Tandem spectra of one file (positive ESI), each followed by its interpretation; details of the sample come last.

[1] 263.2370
263.235 ... 100 <precursor>; 245.226 ... 32 <C18H29+ loss of H2O>; 121.100 ... 26 <C9H13+>; 123.116 ... 17 <C9H15+>; 93.069 ... 13 <C7H9+>; 191.140 ... 13; 111.077 ... 12; 81.069 ... 11 <C6H9+>; 249.061 ... 11; 229.121 ... 10; 95.084 ... 10; 96.086 ... 8; 126.136 ... 8; 161.135 ... 5; 161.154 ... 4
Composition C18H31O+; not identified further. Eluted at 375 s.

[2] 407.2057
327.249 ... 100 <C17H36NaO4+ loss of SO3>; 328.254 ... 18; 407.207 ... 12 <precursor>
Ion C17H36NaO7S+, likely [M+Na]+ of C17H36O7S; structure open. Likely class: Organic sulfuric acids and derivatives. Eluted at 334 s.
Possible structures for C17H36O7S [M+Na]+ (probability): 2-[2-(2-undecoxyethoxy)ethoxy]ethyl hydrogen sulfate, CCCCCCCCCCCOCCOCCOCCOS(=O)(=O)O (0.45); other (0.55)

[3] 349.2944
349.294 ... 100 <precursor>; 195.122 ... 55 <C8H19O5+>; 133.087 ... 21; 89.059 ... 18; 177.111 ... 17; 196.123 ... 12; 243.229 ... 8 <C15H31O2+>; 151.096 ... 6 <C6H15O4+>; 269.251 ... 5; 135.045 ... 5; 117.093 ... 5; 120.078 ... 4; 107.067 ... 4; 262.878 ... 4; 302.246 ... 4; 162.094 ... 4; 227.198 ... 4; 332.156 ... 4
Ion C19H41O5+, likely [M+H]+ of C19H40O5; structure open. Likely class: Organooxygen compounds. Eluted at 380 s.
Possible structures for C19H40O5 [M+H]+ (probability): 2-[2-[2-(2-undecoxyethoxy)ethoxy]ethoxy]ethanol, CCCCCCCCCCCOCCOCCOCCOCCO (0.07); 2-[2-[2-(2-undecan-2-yloxyethoxy)ethoxy]ethoxy]ethanol, CCCCCCCCCC(C)OCCOCCOCCOCCO (0.06); other (0.87)

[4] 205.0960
188.070 ... 100 <C11H10NO2+ loss of NH3>; 205.097 ... 33 <precursor>; 189.074 ... 10; 146.059 ... 7 <C9H8NO+ loss of C2H5NO>; 159.092 ... 4 <C10H11N2+ loss of CH2O2>; 170.061 ... 2
Composition C11H13N2O2+; not identified further. Likely class: Indoles and derivatives. Eluted at 82 s.

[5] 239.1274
163.074 ... 100 <C10H11O2+ loss of C3H8O2>; 105.034 ... 36 <C7H5O+>; 164.078 ... 15; 117.091 ... 4 <C6H13O2+>; 199.005 ... 4; 239.127 ... 4 <precursor>; 221.043 ... 3; 235.115 ... 3; 230.022 ... 2; 106.038 ... 2
Ion C13H19O4+, likely [M+H]+ of C13H18O4; structure open. Likely class: Benzene and substituted derivatives. Eluted at 242 s.
Possible structures for C13H18O4 [M+H]+ (probability): 1-(2-hydroxypropoxy)propan-2-yl benzoate, CC(O)COCC(C)OC(=O)c1ccccc1 (0.30); 3-(3-hydroxypropoxy)propyl benzoate, O=C(OCCCOCCCO)c1ccccc1 (0.12); 2-(2-hydroxypropoxy)propyl benzoate, CC(O)COC(C)COC(=O)c1ccccc1 (0.06); 1-(1-hydroxypropan-2-yloxy)propan-2-yl benzoate, CC(CO)OCC(C)OC(=O)c1ccccc1 (0.06); 2-(1-hydroxypropan-2-yloxy)propyl benzoate, CC(CO)OC(C)COC(=O)c1ccccc1 (0.03); other (0.43)

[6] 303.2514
285.242 ... 100 <C17H33O3+ loss of H2O>; 211.205 ... 75 <C14H27O+ loss of C3H8O3>; 286.245 ... 14; 212.209 ... 11; 95.085 ... 11 <C7H11+>; 109.102 ... 10 <C8H13+>; 303.255 ... 8 <precursor>; 229.216 ... 6 <C14H29O2+ loss of C3H6O2>; 111.118 ... 4 <C8H15+>; 193.194 ... 4 <C14H25+>; 97.102 ... 4 <C7H13+>; 137.131 ... 2 <C10H17+>
MG 14:0, C17H34O4, [M+H]+ (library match). The spectrum gives chain length, not branching or attachment site. Belongs to monoacylglycerol. Eluted at 387 s.

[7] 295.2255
277.214 ... 100 <C18H29O2+ loss of H2O>; 295.224 ... 54 <precursor>; 179.143 ... 54 <C12H19O+>; 278.223 ... 17; 293.209 ... 15; 93.071 ... 13 <C7H9+>; 279.229 ... 8; 99.078 ... 7; 255.231 ... 6; 237.218 ... 6; 110.107 ... 6; 121.104 ... 5; 180.148 ... 5; 241.209 ... 5; 155.122 ... 5; 271.091 ... 5; 159.114 ... 4; 111.112 ... 4
Ion C18H31O3+, likely [M+H]+ of C18H30O3; structure open. Likely class: Fatty Acyls. Eluted at 365 s.

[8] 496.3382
184.073 ... 100 <C5H15NO4P+>; 496.340 ... 94 <precursor>; 104.106 ... 14 <C5H14NO+>; 185.079 ... 6; 478.328 ... 6 <C24H49NO6P+ loss of H2O>; 258.104 ... 4; 453.153 ... 4; 313.276 ... 3; 125.001 ... 3; 373.202 ... 2; 86.095 ... 2
Fragments are those of a lysophosphatidylcholine. Mass fits LPC 16:0, C24H50NO7P, as [M+H]+. Eluted at 352 s.

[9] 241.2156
223.204 ... 100 <C15H27O+ loss of H2O>; 241.215 ... 75 <precursor>; 205.192 ... 62; 224.206 ... 16; 95.086 ... 13 <C7H11+>; 157.123 ... 13 <C9H17O2+ loss of C6H12>; 125.095 ... 13 <C8H13O+>; 149.132 ... 13; 185.153 ... 12 <C11H21O2+ loss of C4H8>; 109.103 ... 12; 139.112 ... 10 <C9H15O+>; 97.099 ... 10; 135.117 ... 10; 153.126 ... 9 <C10H17O+ loss of C5H12O>; 111.117 ... 8 <C8H15+>; 163.143 ... 8; 206.199 ... 8; 167.141 ... 6
Ion C15H29O2+, likely [M+H]+ of C15H28O2; structure open. Eluted at 411 s.

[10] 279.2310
279.232 ... 100 <precursor>; 95.085 ... 25 <C7H11+>; 209.153 ... 14 <C13H21O2+ loss of C5H10>; 191.140 ... 7; 261.221 ... 6 <C18H29O+ loss of H2O>; 173.132 ... 6; 137.132 ... 6 <C10H17+>; 151.146 ... 6; 109.102 ... 5; 243.212 ... 4 <C18H27+ loss of 2 H2O>; 181.124 ... 4; 223.171 ... 4; 263.245 ... 3; 277.221 ... 3; 131.086 ... 3 <C10H11+>; 123.115 ... 3; 145.101 ... 3 <C11H13+>; 174.131 ... 3
Composition C18H31O2+; not identified further. Eluted at 358 s.

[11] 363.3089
363.309 ... 100 <precursor>; 195.121 ... 90 <C8H19O5+>; 133.086 ... 18; 177.111 ... 14; 89.060 ... 12; 196.126 ... 9; 151.096 ... 5 <C6H15O4+>; 213.225 ... 4; 257.246 ... 3 <C16H33O2+>; 85.100 ... 3
Tentative: 3,6,9,12-Tetraoxatetracosan-1-ol (C20H42O5, [M+H]+), CCCCCCCCCCCCOCCOCCOCCOCCO, or a close isomer. Chain isomers are possible. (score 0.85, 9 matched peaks). Eluted at 404 s.

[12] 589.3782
277.183 ... 100 <C14H29O3S+>; 221.119 ... 51 <C10H21O3S+>; 207.104 ... 46 <C9H19O3S+>; 179.073 ... 34 <C7H15O3S+>; 193.088 ... 24 <C8H17O3S+>; 235.134 ... 21; 111.116 ... 20 <C8H15+>; 295.194 ... 19 <C14H31O4S+>; 278.187 ... 15; 97.102 ... 14 <C7H13+>; 125.132 ... 14 <C9H17+>; 165.059 ... 11 <C6H13O3S+>; 208.105 ... 9; 139.148 ... 9 <C10H19+>; 279.184 ... 8; 85.102 ... 7 <C6H13+>; 225.114 ... 6 <C9H21O4S+>; 113.132 ... 5 <C8H17+>
Composition C28H61O8S2+; not identified further. Eluted at 284 s.

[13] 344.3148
308.293 ... 100 <C20H38NO+ loss of 2 H2O>; 309.295 ... 32; 278.283 ... 29 <C19H36N+ loss of CH6O3>; 344.313 ... 25 <precursor>; 240.229 ... 24; 326.304 ... 23 <C20H40NO2+ loss of H2O>; 306.275 ... 9; 288.264 ... 8; 290.283 ... 6 <C20H36N+ loss of 3 H2O>; 241.232 ... 5; 242.244 ... 4; 289.267 ... 4; 95.084 ... 4; 291.268 ... 4; 310.297 ... 4; 327.303 ... 4; 225.220 ... 4; 276.270 ... 3
Ion C20H42NO3+, likely [M+H]+ of C20H41NO3; structure open. Eluted at 329 s.

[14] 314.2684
132.102 ... 100 <C6H14NO2+>; 314.268 ... 36 <precursor>; 268.261 ... 20 <C17H34NO+ loss of CH2O2>; 296.255 ... 18; 205.191 ... 14; 133.103 ... 12; 86.096 ... 11 <C5H12N+>; 183.176 ... 10; 223.208 ... 9; 269.268 ... 9; 297.246 ... 8; 121.096 ... 8; 109.099 ... 7; 149.057 ... 7; 241.215 ... 6 <C15H29O2+ loss of C3H7NO>; 87.101 ... 4; 271.270 ... 4; 209.106 ... 4
Ion C18H36NO3+, likely [M+H]+ of C18H35NO3; structure open. Likely class: Carboxylic acids and derivatives. Eluted at 382 s.
Possible structures for C18H35NO3 [M+H]+ (probability): 2-(dodecanoylamino)-4-methylpentanoic acid, CCCCCCCCCCCC(=O)NC(CC(C)C)C(=O)O (0.15); 2-(dodecanoylamino)hexanoic acid, CCCCCCCCCCCC(=O)NC(CCCC)C(=O)O (0.04); other (0.81)

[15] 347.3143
151.096 ... 100 <C6H15O4+>; 347.314 ... 44 <precursor>; 89.060 ... 27; 133.086 ... 27; 107.071 ... 7 <C4H11O3+>; 152.100 ... 6; 285.277 ... 5 <C18H37O2+ loss of C2H6O2>; 97.102 ... 4; 113.134 ... 4; 85.101 ... 3; 197.225 ... 3; 127.149 ... 2; 345.165 ... 2; 235.242 ... 2
Composition C20H43O4+; not identified further. Likely class: Organooxygen compounds. Eluted at 447 s.

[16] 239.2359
95.085 ... 100 <C7H11+>; 109.102 ... 59 <C8H13+>; 123.116 ... 51 <C9H15+>; 239.235 ... 44 <precursor>; 97.102 ... 41 <C7H13+>; 85.101 ... 40 <C6H13+>; 81.070 ... 31 <C6H9+>; 111.117 ... 19 <C8H15+>; 221.219 ... 13; 179.177 ... 11; 83.085 ... 11 <C6H11+>; 127.146 ... 10; 137.133 ... 10 <C10H17+>; 99.080 ... 10 <C6H11O+>; 113.136 ... 10; 125.131 ... 7; 96.087 ... 6; 91.053 ... 5
Composition C16H31O+; not identified further. Likely class: Fatty Acyls. Eluted at 459 s.

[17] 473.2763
393.320 ... 100 <C21H45O6+ loss of SO3>; 394.325 ... 18; 239.149 ... 16 <C10H23O6+>; 133.084 ... 8; 177.111 ... 6 <C8H17O4+>; 395.326 ... 4; 151.097 ... 4; 89.060 ... 4; 221.139 ... 3; 178.117 ... 2
Ion C21H45O9S+, likely [M+H]+ of C21H44O9S; structure open. Likely class: Organic sulfuric acids and derivatives. Eluted at 344 s.
Possible structures for C21H44O9S [M+H]+ (probability): CCCCCCCCCCCOCCOCCOCCOCCOCCOS(=O)(=O)O (in silico) (0.20); other (0.80)

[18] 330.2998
294.279 ... 100 <C19H36NO+ loss of 2 H2O>; 330.302 ... 76 <precursor>; 264.270 ... 49 <C18H34N+ loss of CH6O3>; 211.205 ... 39 <C14H27O+>; 312.285 ... 36; 295.283 ... 30; 313.302 ... 14; 211.130 ... 11; 235.038 ... 10; 265.273 ... 10; 140.110 ... 9; 238.222 ... 9; 197.061 ... 9; 167.135 ... 9; 174.993 ... 9; 292.274 ... 9; 314.077 ... 9; 267.130 ... 8
Composition C19H40NO3+; not identified further. Eluted at 316 s.

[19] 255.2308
237.220 ... 100 <C16H29O+ loss of H2O>; 219.210 ... 72 <C16H27+ loss of 2 H2O>; 255.231 ... 56 <precursor>; 238.224 ... 16; 167.141 ... 12 <C11H19O+ loss of C5H12O>; 153.127 ... 11 <C10H17O+>; 185.153 ... 11 <C11H21O2+ loss of C5H10>; 220.213 ... 11; 139.112 ... 11 <C9H15O+>; 135.116 ... 10 <C10H15+>; 181.159 ... 10 <C12H21O+ loss of C4H10O>; 171.137 ... 10 <C10H19O2+ loss of C6H12>; 149.133 ... 10; 125.097 ... 10; 163.148 ... 9; 97.101 ... 9 <C7H13+>; 143.107 ... 9 <C8H15O2+>; 157.122 ... 8 <C9H17O2+ loss of C7H14>
Composition C16H31O2+; not identified further. Eluted at 434 s.

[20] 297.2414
279.231 ... 100 <C18H31O2+ loss of H2O>; 297.242 ... 29 <precursor>; 280.238 ... 19; 99.082 ... 7 <C6H11O+>; 281.236 ... 7; 261.222 ... 6 <C18H29O+ loss of 2 H2O>; 147.115 ... 5; 95.085 ... 5 <C7H11+>; 243.212 ... 4; 163.151 ... 3; 91.051 ... 3; 119.088 ... 3; 171.138 ... 3; 291.116 ... 2; 273.113 ... 2; 295.223 ... 2; 164.115 ... 2; 277.215 ... 2
Ion C18H33O3+, likely [M+H]+ of C18H32O3; structure open. Eluted at 379 s.

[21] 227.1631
227.162 ... 100 <precursor>; 209.153 ... 66 <C13H21O2+ loss of H2O>; 127.111 ... 44 <C8H15O+>; 109.101 ... 30 <C8H13+>; 151.113 ... 15; 191.143 ... 11 <C13H19O+ loss of 2 H2O>; 210.153 ... 10; 127.072 ... 10; 85.063 ... 9 <C5H9O+>; 125.095 ... 8 <C8H13O+>; 169.121 ... 8 <C10H17O2+ loss of C3H6O>; 128.113 ... 6; 143.109 ... 6; 153.087 ... 6; 204.970 ... 5; 186.146 ... 5; 147.120 ... 5; 216.055 ... 5
Ion C13H23O3+, likely [M+H]+ of C13H22O3; structure open. Eluted at 179 s.

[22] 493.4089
493.408 ... 100 <precursor>; 283.174 ... 60 <C12H27O7+>; 133.086 ... 37; 177.111 ... 26; 89.059 ... 17; 299.293 ... 16 <C19H39O2+>; 343.316 ... 8; 221.138 ... 8; 284.178 ... 6; 239.147 ... 6 <C10H23O6+>; 300.295 ... 5; 211.240 ... 4; 255.266 ... 4 <C17H35O+>; 195.124 ... 3 <C8H19O5+>; 405.358 ... 3 <C23H49O5+ loss of C4H8O2>; 491.331 ... 3; 265.163 ... 2; 125.131 ... 2
Ion C27H57O7+, likely [M+H]+ of C27H56O7; structure open. Likely class: Organooxygen compounds. Eluted at 463 s.
Possible structures for C27H56O7 [M+H]+ (probability): CCCCCCCCCCCCCCCOCCOCCOCCOCCOCCOCCO (0.45); CC(C)CCCC(C)CCCC(C)CCOCCOCCOCCOCCOCCOCCO (0.04); other (0.51)

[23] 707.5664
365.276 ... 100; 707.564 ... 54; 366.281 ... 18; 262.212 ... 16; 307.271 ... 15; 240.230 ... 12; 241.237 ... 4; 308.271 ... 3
Composition C38H76N4NaO6+; not identified further. Likely class: Carboxylic acids and derivatives. Eluted at 279 s.

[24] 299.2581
263.235 ... 100 <C18H31O+ loss of 2 H2O>; 281.246 ... 55 <C18H33O2+ loss of H2O>; 245.225 ... 35 <C18H29+ loss of 3 H2O>; 233.227 ... 21 <C17H29+ loss of CH6O3>; 282.250 ... 20; 109.102 ... 18 <C8H13+>; 299.258 ... 17 <precursor>; 121.099 ... 14; 95.082 ... 13; 261.220 ... 13; 149.133 ... 12 <C11H17+>; 107.084 ... 12 <C8H11+>; 264.244 ... 12; 123.116 ... 11 <C9H15+>; 97.104 ... 11; 168.145 ... 11; 181.157 ... 10; 297.244 ... 10
Ion C18H35O3+, likely [M+H]+ of C18H34O3; structure open. Eluted at 391 s.

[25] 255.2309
237.220 ... 100 <C16H29O+ loss of H2O>; 219.211 ... 78 <C16H27+ loss of 2 H2O>; 255.230 ... 56 <precursor>; 153.127 ... 37 <C10H17O+>; 95.088 ... 27; 238.224 ... 22; 167.140 ... 21; 93.068 ... 21; 97.068 ... 20; 171.139 ... 17 <C10H19O2+ loss of C6H12>; 185.152 ... 16 <C11H21O2+ loss of C5H10>; 125.099 ... 15; 163.145 ... 15; 149.134 ... 15; 143.104 ... 13; 157.123 ... 12 <C9H17O2+ loss of C7H14>; 115.115 ... 11; 123.119 ... 10
Composition C16H31O2+; not identified further. Eluted at 359 s.
Possible structures for C16H30O2 [M+H]+ (probability): 5-hexadecanolide, CCCCCCCCCCCC1CCCC(=O)O1 (0.14); other (0.86)

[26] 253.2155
235.205 ... 100 <C16H27O+ loss of H2O>; 253.214 ... 55 <precursor>; 217.193 ... 54 <C16H25+ loss of 2 H2O>; 193.159 ... 12 <C13H21O+ loss of C3H8O>; 95.086 ... 12 <C7H11+>; 197.148 ... 12; 111.115 ... 11 <C8H15+>; 183.134 ... 11; 97.099 ... 10; 139.111 ... 9 <C9H15O+>; 151.113 ... 9 <C10H15O+>; 151.148 ... 9 <C11H19+>; 236.209 ... 9; 188.002 ... 8; 125.134 ... 8; 99.080 ... 8 <C6H11O+>; 137.130 ... 8; 137.096 ... 8 <C9H13O+>
Composition C16H29O2+; not identified further. Eluted at 407 s.

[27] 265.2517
265.252 ... 100 <precursor>; 247.242 ... 38 <C18H31+ loss of H2O>; 121.099 ... 13; 109.100 ... 9 <C8H13+>; 137.134 ... 9 <C10H17+>; 191.179 ... 7 <C14H23+ loss of C4H10O>; 95.084 ... 6 <C7H11+>; 151.149 ... 5; 111.115 ... 5; 143.143 ... 5 <C9H19O+>; 135.115 ... 5; 163.149 ... 4 <C12H19+>; 125.133 ... 4 <C9H17+>; 246.224 ... 4; 139.115 ... 4; 113.099 ... 4; 123.117 ... 4 <C9H15+>; 97.065 ... 3 <C6H9O+>
Composition C18H33O+; not identified further. Eluted at 391 s.

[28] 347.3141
151.096 ... 100 <C6H15O4+>; 347.314 ... 88 <precursor>; 89.060 ... 40; 133.089 ... 28; 107.070 ... 19 <C4H11O3+>; 307.136 ... 11; 112.028 ... 9; 285.284 ... 7; 255.076 ... 6; 345.247 ... 6; 103.077 ... 6; 264.202 ... 6; 127.150 ... 5; 259.260 ... 5; 93.067 ... 5; 97.106 ... 5; 171.118 ... 5; 325.152 ... 5
Ion C20H43O4+, likely [M+H]+ of C20H42O4; structure open. Likely class: Organooxygen compounds. Eluted at 405 s.
Possible structures for C20H42O4 [M+H]+ (probability): 2-[2-(2-tetradecoxyethoxy)ethoxy]ethanol, CCCCCCCCCCCCCCOCCOCCOCCO (0.38); 2-[2-(2-tetradecan-7-yloxyethoxy)ethoxy]ethanol, CCCCCCCC(CCCCCC)OCCOCCOCCO (0.05); 2-[2-(2-tetradecan-5-yloxyethoxy)ethoxy]ethanol, CCCCCCCCCC(CCCC)OCCOCCOCCO (0.03); other (0.54)

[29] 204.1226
158.118 ... 100 <C8H16NO2+ loss of CH2O2>; 204.123 ... 51 <precursor>; 186.113 ... 19 <C9H16NO3+ loss of H2O>; 159.121 ... 15; 132.105 ... 4; 194.941 ... 4; 86.098 ... 4; 130.122 ... 3; 123.110 ... 3; 147.053 ... 3; 157.086 ... 3; 176.116 ... 3; 81.065 ... 2; 129.102 ... 2; 185.085 ... 2
Composition C9H18NO4+; not identified further. Likely class: Carboxylic acids and derivatives. Eluted at 156 s.

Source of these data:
Organism: Homo sapiens
Instrument: maXis
Preparation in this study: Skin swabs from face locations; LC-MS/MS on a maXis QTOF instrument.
This injection: treatment: Colgate facial cleanser; time: day 14, 88 hours after use; material: facial skin swab
Title: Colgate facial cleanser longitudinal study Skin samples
Keywords: Facial cleanser, skin, temporal
MassIVE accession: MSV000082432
